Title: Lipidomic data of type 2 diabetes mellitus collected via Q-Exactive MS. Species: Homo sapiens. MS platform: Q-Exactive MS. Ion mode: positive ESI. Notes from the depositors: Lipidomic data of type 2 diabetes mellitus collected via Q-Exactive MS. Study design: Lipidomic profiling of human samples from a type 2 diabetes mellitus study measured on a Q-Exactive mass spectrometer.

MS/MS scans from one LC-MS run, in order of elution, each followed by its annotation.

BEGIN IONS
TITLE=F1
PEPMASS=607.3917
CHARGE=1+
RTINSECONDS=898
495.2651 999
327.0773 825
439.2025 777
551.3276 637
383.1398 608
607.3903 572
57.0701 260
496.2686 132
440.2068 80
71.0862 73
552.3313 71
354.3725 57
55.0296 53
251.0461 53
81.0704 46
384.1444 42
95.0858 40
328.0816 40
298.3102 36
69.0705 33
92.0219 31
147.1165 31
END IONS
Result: Ion C38H56O4P+, likely [M+H]+ of C38H55O4P; structure open. Class: Organic phosphoric acids and derivatives.
Possible structures for C38H55O4P [M+H]+ (probability): CC(C)(C)c1ccc(OP(=O)(Oc2ccc(C(C)(C)C)cc2C(C)(C)C)Oc2ccc(C(C)(C)C)cc2C(C)(C)C)cc1 (in silico), p=0.15 | (2-tert-butylphenyl) bis(2,4-ditert-butylphenyl) phosphate, CC(C)(C)c1ccc(OP(=O)(Oc2ccccc2C(C)(C)C)Oc2ccc(C(C)(C)C)cc2C(C)(C)C)c(C(C)(C)C)c1, p=0.14 | none of these, p=0.71
Peak formulas, by exact mass: 607.3903: C38H56O4P+ (precursor) | 551.3276: C34H48O4P+ (C4H8 lost) | 495.2651: C30H40O4P+ | 439.2025: C26H32O4P+ | 95.0858: C7H11+ | 81.0704: C6H9+ | 71.0862: C5H11+ | 57.0701: C4H9+

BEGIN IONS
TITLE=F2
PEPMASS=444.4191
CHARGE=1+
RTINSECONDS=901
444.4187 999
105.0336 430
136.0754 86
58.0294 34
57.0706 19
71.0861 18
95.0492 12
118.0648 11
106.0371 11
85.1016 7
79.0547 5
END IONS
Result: Ion C30H54NO+, likely [M+H]+ of C30H53NO; structure open. Class: Benzene and substituted derivatives.
Possible structures for C30H53NO [M+H]+ (probability): CCCCCCCCCCCCCCCCCCCCCCN(C)C(=O)c1ccccc1 (in silico), p=0.18 | none of these, p=0.82
Peak formulas, by exact mass: 444.4187: C30H54NO+ (precursor) | 136.0754: C8H10NO+ | 105.0336: C7H5O+ | 71.0861: C5H11+ | 58.0294: C2H4NO+ | 57.0706: C4H9+

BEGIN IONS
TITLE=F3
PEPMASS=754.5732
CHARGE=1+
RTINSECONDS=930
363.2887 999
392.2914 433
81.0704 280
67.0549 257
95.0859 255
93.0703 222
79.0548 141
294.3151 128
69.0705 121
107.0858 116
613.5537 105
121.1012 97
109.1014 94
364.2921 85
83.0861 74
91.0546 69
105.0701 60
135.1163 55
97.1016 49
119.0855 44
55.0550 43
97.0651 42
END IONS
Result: Ion C43H81NO7P+, likely [M+H]+ of C43H80NO7P; structure open. Class: Glycerophospholipids.
Peak formulas, by exact mass: 392.2914: C24H40O4+• | 363.2887: C23H39O3+ | 294.3151: C20H40N+ | 135.1163: C10H15+ | 121.1012: C9H13+ | 119.0855: C9H11+ | 109.1014: C8H13+ | 107.0858: C8H11+ | 105.0701: C8H9+ | 97.1016: C7H13+ | 97.0651: C6H9O+ | 95.0859: C7H11+ | 93.0703: C7H9+ | 91.0546: C7H7+ | 83.0861: C6H11+ | 81.0704: C6H9+ | 79.0548: C6H7+ | 69.0705: C5H9+ | 67.0549: C5H7+ | 55.0550: C4H7+

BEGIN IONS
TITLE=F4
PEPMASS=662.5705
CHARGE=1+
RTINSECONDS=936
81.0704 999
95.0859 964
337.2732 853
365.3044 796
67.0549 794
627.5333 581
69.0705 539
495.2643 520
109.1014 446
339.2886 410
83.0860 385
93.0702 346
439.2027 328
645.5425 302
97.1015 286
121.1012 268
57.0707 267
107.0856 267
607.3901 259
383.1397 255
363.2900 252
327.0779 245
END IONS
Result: Composition C41H76NO5+; not identified further. Class: Glycerolipids.
Peak formulas, by exact mass: 365.3044: C23H41O3+ | 363.2900: C23H39O3+ | 337.2732: C21H37O3+ | 121.1012: C9H13+ | 109.1014: C8H13+ | 107.0856: C8H11+ | 97.1015: C7H13+ | 95.0859: C7H11+ | 93.0702: C7H9+ | 83.0860: C6H11+ | 81.0704: C6H9+ | 69.0705: C5H9+ | 67.0549: C5H7+ | 57.0707: C4H9+

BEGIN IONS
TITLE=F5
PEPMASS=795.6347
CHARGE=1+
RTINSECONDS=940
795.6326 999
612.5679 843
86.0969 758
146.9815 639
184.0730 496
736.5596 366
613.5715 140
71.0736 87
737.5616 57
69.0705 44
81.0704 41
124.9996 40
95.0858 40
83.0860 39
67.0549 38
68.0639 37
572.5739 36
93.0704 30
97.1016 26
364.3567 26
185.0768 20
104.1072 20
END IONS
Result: Ion C44H89N2NaO6P+, likely [M+Na]+ of C44H89N2O6P; structure open.
Peak formulas, by exact mass: 795.6326: C44H89N2NaO6P+ (precursor) | 612.5679: C39H75NNaO2+ | 572.5739: C37H75NNaO+ | 146.9815: C2H5NaO4P+ | 95.0858: C7H11+ | 86.0969: C5H12N+ | 83.0860: C6H11+ | 81.0704: C6H9+ | 69.0705: C5H9+ | 67.0549: C5H7+

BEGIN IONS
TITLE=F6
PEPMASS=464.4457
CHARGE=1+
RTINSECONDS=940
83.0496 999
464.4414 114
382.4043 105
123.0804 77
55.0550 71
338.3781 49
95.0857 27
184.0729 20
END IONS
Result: Ion formula probably C30H58NO2+. This ion alone may not settle the call.
Peak formulas, by exact mass: 382.4043: C25H52NO+ (C5H6O lost) | 338.3781: C23H48N+ | 123.0804: C8H11O+ | 83.0496: C5H7O+ | 55.0550: C4H7+

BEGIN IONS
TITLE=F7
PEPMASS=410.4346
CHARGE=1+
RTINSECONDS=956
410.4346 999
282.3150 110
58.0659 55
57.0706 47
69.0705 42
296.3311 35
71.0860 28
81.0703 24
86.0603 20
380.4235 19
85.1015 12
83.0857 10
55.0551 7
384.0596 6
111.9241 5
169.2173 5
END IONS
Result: Composition C27H56NO+; not identified further.
Peak formulas, by exact mass: 410.4346: C27H56NO+ (precursor) | 296.3311: C20H42N+ | 282.3150: C19H40N+ | 86.0603: C4H8NO+ | 85.1015: C6H13+ | 83.0857: C6H11+ | 81.0703: C6H9+ | 71.0860: C5H11+ | 69.0705: C5H9+ | 58.0659: C3H8N+ | 57.0706: C4H9+ | 55.0551: C4H7+

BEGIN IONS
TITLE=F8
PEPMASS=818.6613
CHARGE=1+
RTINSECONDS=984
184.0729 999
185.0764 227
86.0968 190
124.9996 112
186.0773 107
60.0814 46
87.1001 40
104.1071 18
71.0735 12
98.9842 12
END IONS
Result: PC 38:0, C46H92NO8P, [M+H]+; phosphatidylcholine by its class-specific fragments. Sum composition; the individual chains are not resolved.
Peak formulas, by exact mass: 184.0729: C5H15NO4P+ | 124.9996: C2H6O4P+ | 86.0968: C5H12N+ | 60.0814: C3H10N+

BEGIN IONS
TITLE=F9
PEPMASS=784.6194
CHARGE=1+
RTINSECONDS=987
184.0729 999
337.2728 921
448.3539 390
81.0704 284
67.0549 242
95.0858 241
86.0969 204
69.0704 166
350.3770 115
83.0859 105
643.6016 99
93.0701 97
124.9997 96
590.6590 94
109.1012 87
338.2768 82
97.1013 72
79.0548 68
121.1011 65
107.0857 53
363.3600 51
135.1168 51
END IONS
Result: Composition C45H87NO7P+; not identified further.
Peak formulas, by exact mass: 643.6016: C43H79O3+ | 590.6590: C41H84N+ | 448.3539: C28H48O4+• | 184.0729: C5H15NO4P+ | 135.1168: C10H15+ | 124.9997: C2H6O4P+ | 121.1011: C9H13+ | 109.1012: C8H13+ | 107.0857: C8H11+ | 97.1013: C7H13+ | 95.0858: C7H11+ | 93.0701: C7H9+ | 86.0969: C5H12N+ | 83.0859: C6H11+ | 81.0704: C6H9+ | 79.0548: C6H7+ | 69.0704: C5H9+ | 67.0549: C5H7+

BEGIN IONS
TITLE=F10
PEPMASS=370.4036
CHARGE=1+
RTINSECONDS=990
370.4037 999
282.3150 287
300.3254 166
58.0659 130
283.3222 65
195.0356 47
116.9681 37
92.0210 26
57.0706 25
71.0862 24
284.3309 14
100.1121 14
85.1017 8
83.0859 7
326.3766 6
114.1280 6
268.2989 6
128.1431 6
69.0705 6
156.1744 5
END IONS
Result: Composition C24H52NO+; not identified further. Class: Organonitrogen compounds.
Peak formulas, by exact mass: 370.4037: C24H52NO+ (precursor) | 284.3309: C19H42N+ (C5H10O lost) | 282.3150: C19H40N+ (C5H12O lost) | 100.1121: C6H14N+ | 71.0862: C5H11+ | 58.0659: C3H8N+ | 57.0706: C4H9+

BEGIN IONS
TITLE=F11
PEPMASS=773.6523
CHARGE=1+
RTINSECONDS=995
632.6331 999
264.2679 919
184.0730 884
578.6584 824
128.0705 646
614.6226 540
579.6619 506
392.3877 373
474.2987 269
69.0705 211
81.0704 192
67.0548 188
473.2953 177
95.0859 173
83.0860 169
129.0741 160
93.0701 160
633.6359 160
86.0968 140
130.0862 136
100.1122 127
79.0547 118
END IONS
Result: Composition C44H90N2O6P+; not identified further.
Peak formulas, by exact mass: 632.6331: C42H82NO2+ | 614.6226: C42H80NO+ | 184.0730: C5H15NO4P+ | 130.0862: C6H12NO2+ | 128.0705: C6H10NO2+ | 100.1122: C6H14N+ | 95.0859: C7H11+ | 93.0701: C7H9+ | 86.0968: C5H12N+ | 83.0860: C6H11+ | 81.0704: C6H9+ | 79.0547: C6H7+ | 69.0705: C5H9+ | 67.0548: C5H7+

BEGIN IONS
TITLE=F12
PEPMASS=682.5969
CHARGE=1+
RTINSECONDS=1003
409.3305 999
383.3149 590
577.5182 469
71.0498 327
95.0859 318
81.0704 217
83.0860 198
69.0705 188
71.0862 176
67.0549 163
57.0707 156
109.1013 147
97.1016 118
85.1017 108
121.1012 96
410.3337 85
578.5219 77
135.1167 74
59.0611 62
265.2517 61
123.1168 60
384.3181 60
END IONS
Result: Lipid: TG 38:1 (C41H76O6, [M+NH4]+). Sum composition; the individual chains are not resolved.
Peak formulas, by exact mass: 577.5182: C37H69O4+ | 409.3305: C25H45O4+ | 383.3149: C23H43O4+ | 135.1167: C10H15+ | 123.1168: C9H15+ | 121.1012: C9H13+ | 109.1013: C8H13+ | 97.1016: C7H13+ | 95.0859: C7H11+ | 85.1017: C6H13+ | 83.0860: C6H11+ | 81.0704: C6H9+ | 71.0862: C5H11+ | 71.0498: C4H7O+ | 69.0705: C5H9+ | 67.0549: C5H7+ | 57.0707: C4H9+

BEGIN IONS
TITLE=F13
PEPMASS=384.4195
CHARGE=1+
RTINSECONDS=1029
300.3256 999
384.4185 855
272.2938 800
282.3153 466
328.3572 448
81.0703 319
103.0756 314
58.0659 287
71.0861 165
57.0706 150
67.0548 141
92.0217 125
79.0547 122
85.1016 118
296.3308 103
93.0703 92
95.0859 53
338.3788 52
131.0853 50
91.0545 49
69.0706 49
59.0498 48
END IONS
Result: Composition C25H54NO+; not identified further.
Peak formulas, by exact mass: 384.4185: C25H54NO+ (precursor) | 338.3788: C23H48N+ (C2H6O lost) | 328.3572: C21H46NO+ (C4H8 lost) | 300.3256: C19H42NO+ (C6H12 lost) | 296.3308: C20H42N+ (C5H12O lost) | 282.3153: C19H40N+ | 95.0859: C7H11+ | 85.1016: C6H13+ | 81.0703: C6H9+ | 71.0861: C5H11+ | 69.0706: C5H9+ | 67.0548: C5H7+ | 59.0498: C3H7O+ | 58.0659: C3H8N+ | 57.0706: C4H9+

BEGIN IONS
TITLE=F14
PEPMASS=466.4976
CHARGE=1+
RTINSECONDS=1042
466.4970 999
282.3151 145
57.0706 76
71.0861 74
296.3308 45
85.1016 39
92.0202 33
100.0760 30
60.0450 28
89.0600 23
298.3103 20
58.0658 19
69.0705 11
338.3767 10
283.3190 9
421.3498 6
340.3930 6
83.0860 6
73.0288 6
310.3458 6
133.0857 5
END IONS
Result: Composition C31H64NO+; not identified further.
Peak formulas, by exact mass: 466.4970: C31H64NO+ (precursor) | 298.3103: C19H40NO+ | 296.3308: C20H42N+ | 282.3151: C19H40N+ | 100.0760: C5H10NO+ | 85.1016: C6H13+ | 71.0861: C5H11+ | 69.0705: C5H9+ | 60.0450: C2H6NO+ | 58.0658: C3H8N+ | 57.0706: C4H9+

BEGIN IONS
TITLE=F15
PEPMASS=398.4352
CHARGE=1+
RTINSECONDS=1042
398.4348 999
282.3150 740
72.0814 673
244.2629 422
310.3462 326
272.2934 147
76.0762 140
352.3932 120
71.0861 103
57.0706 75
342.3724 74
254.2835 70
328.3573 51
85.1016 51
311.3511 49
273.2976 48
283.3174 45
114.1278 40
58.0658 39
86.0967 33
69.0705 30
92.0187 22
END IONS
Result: Composition C26H56NO+; not identified further.
Peak formulas, by exact mass: 398.4348: C26H56NO+ (precursor) | 352.3932: C24H50N+ (C2H6O lost) | 342.3724: C22H48NO+ (C4H8 lost) | 328.3573: C21H46NO+ (C5H10 lost) | 282.3150: C19H40N+ | 114.1278: C7H16N+ | 86.0967: C5H12N+ | 85.1016: C6H13+ | 76.0762: C3H10NO+ | 72.0814: C4H10N+ | 71.0861: C5H11+ | 69.0705: C5H9+ | 58.0658: C3H8N+ | 57.0706: C4H9+

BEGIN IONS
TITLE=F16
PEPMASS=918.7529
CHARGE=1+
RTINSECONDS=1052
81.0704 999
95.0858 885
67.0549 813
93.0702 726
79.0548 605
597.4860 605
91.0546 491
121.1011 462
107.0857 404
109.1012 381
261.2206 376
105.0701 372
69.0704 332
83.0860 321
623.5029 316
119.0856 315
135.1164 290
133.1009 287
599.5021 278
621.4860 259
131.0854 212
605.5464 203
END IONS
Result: triacylglycerol; TG 56:9; C59H96O6; [M+NH4]+.
Peak formulas, by exact mass: 623.5029: C41H67O4+ | 135.1164: C10H15+ | 133.1009: C10H13+ | 131.0854: C10H11+ | 121.1011: C9H13+ | 119.0856: C9H11+ | 109.1012: C8H13+ | 107.0857: C8H11+ | 105.0701: C8H9+ | 95.0858: C7H11+ | 93.0702: C7H9+ | 91.0546: C7H7+ | 83.0860: C6H11+ | 81.0704: C6H9+ | 79.0548: C6H7+ | 69.0704: C5H9+ | 67.0549: C5H7+

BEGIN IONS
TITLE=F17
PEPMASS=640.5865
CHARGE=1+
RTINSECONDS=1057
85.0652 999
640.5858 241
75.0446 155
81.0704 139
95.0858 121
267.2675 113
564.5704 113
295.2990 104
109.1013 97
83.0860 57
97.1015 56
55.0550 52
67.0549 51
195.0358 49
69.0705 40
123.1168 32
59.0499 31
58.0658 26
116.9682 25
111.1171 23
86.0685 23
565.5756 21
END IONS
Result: Ion formula probably C39H78NO5+.
Peak formulas, by exact mass: 640.5858: C39H78NO5+ (precursor) | 564.5704: C37H74NO2+ (C2H4O3 lost) | 109.1013: C8H13+ | 97.1015: C7H13+ | 95.0858: C7H11+ | 85.0652: C5H9O+ | 83.0860: C6H11+ | 81.0704: C6H9+ | 75.0446: C3H7O2+ | 69.0705: C5H9+ | 67.0549: C5H7+ | 55.0550: C4H7+

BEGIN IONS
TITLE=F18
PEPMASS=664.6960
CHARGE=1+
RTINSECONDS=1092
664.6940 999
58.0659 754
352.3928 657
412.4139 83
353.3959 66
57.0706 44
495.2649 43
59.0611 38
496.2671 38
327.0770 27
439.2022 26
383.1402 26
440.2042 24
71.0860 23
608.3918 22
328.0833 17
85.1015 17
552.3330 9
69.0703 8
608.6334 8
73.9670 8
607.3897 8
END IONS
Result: Composition C44H90NO2+; not identified further.
Peak formulas, by exact mass: 664.6940: C44H90NO2+ (precursor) | 58.0659: C3H8N+ | 57.0706: C4H9+

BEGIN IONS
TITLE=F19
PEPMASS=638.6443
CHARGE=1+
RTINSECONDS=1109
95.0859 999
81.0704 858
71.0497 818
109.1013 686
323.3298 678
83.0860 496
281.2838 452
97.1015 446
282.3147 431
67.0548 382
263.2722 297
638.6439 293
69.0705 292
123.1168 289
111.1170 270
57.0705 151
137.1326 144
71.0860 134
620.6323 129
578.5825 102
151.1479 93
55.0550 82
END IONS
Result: C41H84NO3+ fits the precursor and fragments; [M+H]+ of C41H83NO3. Structure not assigned.
Peak formulas, by exact mass: 638.6439: C41H84NO3+ (precursor) | 281.2838: C19H37O+ | 151.1479: C11H19+ | 137.1326: C10H17+ | 123.1168: C9H15+ | 111.1170: C8H15+ | 109.1013: C8H13+ | 97.1015: C7H13+ | 95.0859: C7H11+ | 83.0860: C6H11+ | 81.0704: C6H9+ | 71.0860: C5H11+ | 71.0497: C4H7O+ | 69.0705: C5H9+ | 67.0548: C5H7+ | 57.0705: C4H9+ | 55.0550: C4H7+

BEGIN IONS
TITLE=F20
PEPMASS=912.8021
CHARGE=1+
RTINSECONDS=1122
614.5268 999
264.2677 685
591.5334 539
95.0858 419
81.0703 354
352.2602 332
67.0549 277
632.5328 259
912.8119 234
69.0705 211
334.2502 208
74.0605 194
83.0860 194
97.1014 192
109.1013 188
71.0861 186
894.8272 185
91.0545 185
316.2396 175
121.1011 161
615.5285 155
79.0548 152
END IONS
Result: Composition C58H106NO6+; not identified further.
Peak formulas, by exact mass: 912.8119: C58H106NO6+ (precursor) | 614.5268: C40H70O4+• | 352.2602: C21H36O4+• | 334.2502: C21H34O3+• | 316.2396: C21H32O2+• | 121.1011: C9H13+ | 109.1013: C8H13+ | 97.1014: C7H13+ | 95.0858: C7H11+ | 91.0545: C7H7+ | 83.0860: C6H11+ | 81.0703: C6H9+ | 79.0548: C6H7+ | 71.0861: C5H11+ | 69.0705: C5H9+ | 67.0549: C5H7+
